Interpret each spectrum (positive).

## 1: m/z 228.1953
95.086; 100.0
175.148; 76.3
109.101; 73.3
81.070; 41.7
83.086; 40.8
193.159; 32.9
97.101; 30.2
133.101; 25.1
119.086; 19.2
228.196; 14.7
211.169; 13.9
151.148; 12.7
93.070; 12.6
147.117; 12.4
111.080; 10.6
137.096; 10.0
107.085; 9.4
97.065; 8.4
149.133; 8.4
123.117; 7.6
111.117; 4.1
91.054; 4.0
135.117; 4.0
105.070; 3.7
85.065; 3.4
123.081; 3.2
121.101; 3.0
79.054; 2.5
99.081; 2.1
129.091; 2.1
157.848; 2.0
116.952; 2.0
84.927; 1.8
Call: Composition C13H26NO2+; not identified further. Likely class: Fatty Acyls. Confidence 1.00. RT 4.1 min.
Peaks:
228.196: precursor
211.169: C13H23O2+ (NH3 lost)
193.159: C13H21O+ (H2O + NH3 lost)
175.148: C13H19+ (2 H2O + NH3 lost)
151.148: C11H19+ (C2H7NO2 lost)
149.133: C11H17+ (C2H9NO2 lost)
147.117: C11H15+ (C2H11NO2 lost)
135.117: C10H15+ (C3H11NO2 lost)
133.101: C10H13+ (C3H13NO2 lost)
123.117: C9H15+ (C4H11NO2 lost)
119.086: C9H11+ (C4H15NO2 lost)
111.117: C8H15+ (C5H11NO2 lost)
111.080: C7H11O+ (C6H15NO lost)
109.101: C8H13+ (C5H13NO2 lost)
107.085: C8H11+ (C5H15NO2 lost)
97.101: C7H13+ (C6H13NO2 lost)
97.065: C6H9O+ (C7H17NO lost)
95.086: C7H11+ (C6H15NO2 lost)
93.070: C7H9+ (C6H17NO2 lost)
91.054: C7H7+ (C6H19NO2 lost)
83.086: C6H11+ (C7H15NO2 lost)
81.070: C6H9+ (C7H17NO2 lost)

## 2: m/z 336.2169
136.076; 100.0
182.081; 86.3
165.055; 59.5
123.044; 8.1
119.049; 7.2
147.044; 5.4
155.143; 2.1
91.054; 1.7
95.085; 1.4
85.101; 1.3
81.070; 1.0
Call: [M+H]+, C19H29NO4, CCCCCCCCCC(=O)NC(Cc1ccc(O)cc1)C(=O)O, C10:0 N-Acyl Tyrosine [level 2]. RT 4.6 min.
Peaks:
182.081: C9H12NO3+ (C10H18O lost)
165.055: C9H9O3+ (C10H21NO lost)
155.143: C10H19O+ (C9H11NO3 lost)
147.044: C9H7O2+ (C10H23NO2 lost)
136.076: C8H10NO+ tyrosine immonium
123.044: C7H7O2+
119.049: C8H7O+
95.085: C7H11+
91.054: C7H7+ benzyl/tropylium
85.101: C6H13+
81.070: C6H9+

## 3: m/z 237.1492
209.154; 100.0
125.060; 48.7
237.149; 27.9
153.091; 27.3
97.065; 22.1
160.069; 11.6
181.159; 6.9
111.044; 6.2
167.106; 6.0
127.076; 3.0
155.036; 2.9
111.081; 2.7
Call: Composition C14H21O3+; not identified further. Confidence 1.00. RT 3.7 min.
Peaks:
237.149: precursor
209.154: C13H21O2+ (CO lost)
181.159: C12H21O+ (C2O2 lost)
167.106: C10H15O2+ (C4H6O lost)
153.091: C9H13O2+ (C5H8O lost)
125.060: C7H9O2+ (C7H12O lost)
111.044: C6H7O2+ (C8H14O lost)
97.065: C6H9O+ (C8H12O2 lost)

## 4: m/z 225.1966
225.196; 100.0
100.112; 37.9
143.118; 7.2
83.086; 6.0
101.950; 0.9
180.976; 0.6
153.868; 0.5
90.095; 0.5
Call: Best structure, with high confidence: Dicyclohexylurea, O=C(NC1CCCCC1)NC1CCCCC1 (C13H24N2O, [M+H]+). Confidence 0.98. RT 4.2 min.
Chance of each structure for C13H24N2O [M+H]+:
0.98 Dicyclohexylurea, O=C(NC1CCCCC1)NC1CCCCC1
0.02 none of these
Peaks:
225.196: precursor
143.118: C7H15N2O+ (C6H10 lost)
100.112: C6H14N+ (C7H11NO lost)
83.086: C6H11+ (C7H14N2O lost)

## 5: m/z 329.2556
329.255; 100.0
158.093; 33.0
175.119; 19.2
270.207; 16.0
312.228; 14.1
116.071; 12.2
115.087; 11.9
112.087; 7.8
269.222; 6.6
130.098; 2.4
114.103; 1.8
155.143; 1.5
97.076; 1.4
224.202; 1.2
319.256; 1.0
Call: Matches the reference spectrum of C10:0 N-Acyl Arginine. Formula C16H32N4O3, ion [M+H]+, structure CCCCCCCCCC(=O)NC(CCCN=C(N)N)C(=O)O. RT 3.6 min.
Peaks:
329.255: precursor
312.228: C16H30N3O3+ (NH3 lost)
270.207: C15H28NO3+ (CH5N3 lost)
269.222: C15H29N2O2+ (CH4N2O lost)
175.119: C6H15N4O2+ (C10H18O lost)
158.093: C6H12N3O2+ (C10H21NO lost)
155.143: C10H19O+ (C6H14N4O2 lost)
130.098: C5H12N3O+ (C11H21NO2 lost)
116.071: C5H10NO2+
115.087: C5H11N2O+
114.103: C5H12N3+
112.087: C5H10N3+
97.076: C5H9N2+

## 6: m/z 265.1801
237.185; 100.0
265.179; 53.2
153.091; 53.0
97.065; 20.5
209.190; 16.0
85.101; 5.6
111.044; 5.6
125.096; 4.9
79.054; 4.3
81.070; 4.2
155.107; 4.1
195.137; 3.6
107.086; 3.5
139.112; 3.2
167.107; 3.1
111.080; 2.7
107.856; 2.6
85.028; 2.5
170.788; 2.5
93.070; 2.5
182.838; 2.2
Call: Composition C16H25O3+; not identified further. Confidence 0.96. RT 4.4 min.
Peaks:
265.179: precursor
237.185: C15H25O2+ (CO lost)
209.190: C14H25O+ (C2O2 lost)
155.107: C9H15O2+ (C7H10O lost)
153.091: C9H13O2+ (C7H12O lost)
125.096: C8H13O+ (C8H12O2 lost)
111.044: C6H7O2+ (C10H18O lost)
97.065: C6H9O+ (C10H16O2 lost)
85.101: C6H13+ (C10H12O3 lost)
81.070: C6H9+ (C10H16O3 lost)
79.054: C6H7+ (C10H18O3 lost)

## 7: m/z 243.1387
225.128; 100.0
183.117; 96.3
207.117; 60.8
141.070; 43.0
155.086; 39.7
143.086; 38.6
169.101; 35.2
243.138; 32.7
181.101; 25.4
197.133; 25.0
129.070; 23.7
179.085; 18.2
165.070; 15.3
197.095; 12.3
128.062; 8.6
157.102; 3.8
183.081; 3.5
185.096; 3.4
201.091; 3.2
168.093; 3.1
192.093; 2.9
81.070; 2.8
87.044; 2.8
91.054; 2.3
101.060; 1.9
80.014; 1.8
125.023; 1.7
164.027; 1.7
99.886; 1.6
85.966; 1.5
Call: Composition C16H19O2+; not identified further. Confidence 1.00. RT 4.0 min.
Peaks:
243.138: precursor
225.128: C16H17O+ (H2O lost)
207.117: C16H15+ (2 H2O lost)
197.133: C15H17+ (CH2O2 lost)
197.095: C14H13O+ (C2H6O lost)
183.117: C14H15+ (C2H4O2 lost)
181.101: C14H13+ (C2H6O2 lost)
179.085: C14H11+ (C2H8O2 lost)
169.101: C13H13+ (C3H6O2 lost)
165.070: C13H9+ (C3H10O2 lost)
155.086: C12H11+ (C4H8O2 lost)
143.086: C11H11+ (C5H8O2 lost)
141.070: C11H9+ (C5H10O2 lost)
129.070: C10H9+ (C6H10O2 lost)

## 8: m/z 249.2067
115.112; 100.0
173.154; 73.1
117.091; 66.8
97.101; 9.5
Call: C13H29O4+; most likely C13H28O4 as [M+H]+. No structure assigned. Confidence 0.99. RT 3.9 min.
Chance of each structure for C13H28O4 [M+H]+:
0.30 Tri(propylene glycol) butyl ether, CCCCOCC(C)OCC(C)OCC(C)O
0.08 2-[2-(2-butoxypropoxy)propoxy]propan-1-ol, CCCCOC(C)COC(C)COC(C)CO
0.04 1-[1-(2-butoxypropoxy)propan-2-yloxy]propan-2-ol, CCCCOC(C)COCC(C)OCC(C)O
0.58 none of these
Peaks:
173.154: C10H21O2+ (C3H8O2 lost)
117.091: C6H13O2+ (C7H16O2 lost)
115.112: C7H15O+ (C6H14O3 lost)
97.101: C7H13+ (C6H16O4 lost)

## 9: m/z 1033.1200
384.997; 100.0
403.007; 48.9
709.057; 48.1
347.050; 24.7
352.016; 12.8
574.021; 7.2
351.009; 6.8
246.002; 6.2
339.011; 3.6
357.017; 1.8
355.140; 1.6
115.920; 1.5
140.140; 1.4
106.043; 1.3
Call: Unassigned. RT 3.8 min.

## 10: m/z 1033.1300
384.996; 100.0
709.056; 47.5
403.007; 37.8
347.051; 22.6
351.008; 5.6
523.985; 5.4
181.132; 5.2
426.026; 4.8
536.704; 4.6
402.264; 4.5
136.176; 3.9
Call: Unassigned. RT 3.8 min.

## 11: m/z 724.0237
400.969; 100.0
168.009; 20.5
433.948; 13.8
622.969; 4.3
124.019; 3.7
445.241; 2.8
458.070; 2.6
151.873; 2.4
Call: No confident match or formula. RT 3.8 min.

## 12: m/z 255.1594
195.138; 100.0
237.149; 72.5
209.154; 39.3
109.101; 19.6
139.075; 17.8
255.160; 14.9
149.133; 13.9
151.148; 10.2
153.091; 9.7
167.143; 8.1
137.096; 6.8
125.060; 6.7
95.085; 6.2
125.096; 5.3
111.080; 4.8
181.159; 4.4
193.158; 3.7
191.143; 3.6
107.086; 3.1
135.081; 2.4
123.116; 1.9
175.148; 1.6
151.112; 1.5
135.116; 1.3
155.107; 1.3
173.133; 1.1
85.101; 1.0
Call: C14H23O4+; most likely C14H22O4 as [M+H]+. No structure assigned. Confidence 0.84. RT 4.1 min.
Peaks:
255.160: precursor
237.149: C14H21O3+ (H2O lost)
209.154: C13H21O2+ (CH2O2 lost)
195.138: C12H19O2+ (C2H4O2 lost)
181.159: C12H21O+ (C2H2O3 lost)
167.143: C11H19O+ (C3H4O3 lost)
153.091: C9H13O2+ (C5H10O2 lost)
151.148: C11H19+ (C3H4O4 lost)
149.133: C11H17+ (C3H6O4 lost)
139.075: C8H11O2+ (C6H12O2 lost)
137.096: C9H13O+ (C5H10O3 lost)
125.096: C8H13O+ (C6H10O3 lost)
125.060: C7H9O2+ (C7H14O2 lost)
111.080: C7H11O+ (C7H12O3 lost)
109.101: C8H13+ (C6H10O4 lost)
95.085: C7H11+ (C7H12O4 lost)

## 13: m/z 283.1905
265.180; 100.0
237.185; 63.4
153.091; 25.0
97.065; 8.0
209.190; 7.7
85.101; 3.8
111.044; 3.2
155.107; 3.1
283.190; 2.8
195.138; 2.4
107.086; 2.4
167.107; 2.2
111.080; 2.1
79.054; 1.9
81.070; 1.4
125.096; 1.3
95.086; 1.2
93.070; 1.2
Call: C16H27O4+; most likely C16H26O4 as [M+H]+. No structure assigned. Confidence 1.00. RT 4.4 min.
Peaks:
283.190: precursor
265.180: C16H25O3+ (H2O lost)
237.185: C15H25O2+ (CH2O2 lost)
209.190: C14H25O+ (C2H2O3 lost)
153.091: C9H13O2+ (C7H14O2 lost)
97.065: C6H9O+ (C10H18O3 lost)

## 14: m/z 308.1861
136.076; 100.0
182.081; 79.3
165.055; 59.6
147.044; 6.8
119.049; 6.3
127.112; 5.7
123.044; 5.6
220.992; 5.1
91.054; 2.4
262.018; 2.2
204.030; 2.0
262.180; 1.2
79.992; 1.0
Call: Putatively Tyr-C8:0 (C17H25NO4, [M+H]+): C(Cc1ccc(O)cc1)(NC(=O)CCCCCCC)C(=O)O. RT 3.9 min.
Peaks:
262.180: C16H24NO2+ (CH2O2 lost)
182.081: C9H12NO3+ (C8H14O lost)
165.055: C9H9O3+ (C8H17NO lost)
147.044: C9H7O2+ (C8H19NO2 lost)
136.076: C8H10NO+ tyrosine immonium
127.112: C8H15O+ (C9H11NO3 lost)
123.044: C7H7O2+ (C10H19NO2 lost)
119.049: C8H7O+ (C9H19NO3 lost)
91.054: C7H7+ benzyl/tropylium

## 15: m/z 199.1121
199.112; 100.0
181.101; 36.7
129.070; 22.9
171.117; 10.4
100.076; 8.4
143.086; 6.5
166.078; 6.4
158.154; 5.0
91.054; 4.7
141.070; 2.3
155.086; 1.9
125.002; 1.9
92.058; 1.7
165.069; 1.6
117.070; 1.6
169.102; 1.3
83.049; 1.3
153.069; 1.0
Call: Composition C14H15O+; not identified further. Confidence 1.00. RT 4.2 min.
Peaks:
199.112: precursor
181.101: C14H13+ (H2O lost)
171.117: C13H15+ (CO lost)
166.078: C13H10+•
165.069: C13H9+ (CH6O lost)
155.086: C12H11+ (C2H4O lost)
143.086: C11H11+ (C3H4O lost)
141.070: C11H9+ (C3H6O lost)
129.070: C10H9+ (C4H6O lost)
117.070: C9H9+ (C5H6O lost)
91.054: C7H7+ (C7H8O lost)

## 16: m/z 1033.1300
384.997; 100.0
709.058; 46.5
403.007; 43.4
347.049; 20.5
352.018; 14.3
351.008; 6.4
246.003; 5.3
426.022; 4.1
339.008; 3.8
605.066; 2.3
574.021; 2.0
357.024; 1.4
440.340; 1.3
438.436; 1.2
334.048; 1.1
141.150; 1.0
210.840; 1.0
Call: No annotation. RT 3.8 min.

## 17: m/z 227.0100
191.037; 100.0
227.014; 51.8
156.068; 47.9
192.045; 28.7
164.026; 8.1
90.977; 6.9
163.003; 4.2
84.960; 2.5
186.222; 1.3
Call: No annotation. RT 4.7 min.

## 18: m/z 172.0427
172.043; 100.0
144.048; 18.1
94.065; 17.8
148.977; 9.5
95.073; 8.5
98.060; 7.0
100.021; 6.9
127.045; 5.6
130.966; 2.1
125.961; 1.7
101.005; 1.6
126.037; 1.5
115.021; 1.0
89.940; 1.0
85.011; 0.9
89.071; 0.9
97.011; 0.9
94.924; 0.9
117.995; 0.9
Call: Composition C7H10NO2S+; not identified further. Confidence 0.97. RT 4.1 min.
Peaks:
172.043: precursor
144.048: C6H10NOS+ (CO lost)
126.037: C6H8NS+ (CH2O2 lost)
117.995: C3H4NO2S+ (C4H6 lost)
115.021: C5H7OS+ (C2H3NO lost)
101.005: C4H5OS+ (C3H5NO lost)
100.021: C4H6NS+ (C3H4O2 lost)
98.060: C5H8NO+ (C2H2OS lost)
97.011: C5H5S+ (C2H5NO2 lost)
94.065: C6H8N+ (CH2O2S lost)
85.011: C4H5S+ (C3H5NO2 lost)

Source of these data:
The study covers: Pseudomonas, Bacillus
Mass spectrometer: Q Exactive
Study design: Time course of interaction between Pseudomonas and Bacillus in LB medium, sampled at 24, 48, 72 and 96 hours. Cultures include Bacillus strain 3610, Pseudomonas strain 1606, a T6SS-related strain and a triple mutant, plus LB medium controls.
Sample: time: 72 hours
Title: Pseud Bac timecourse
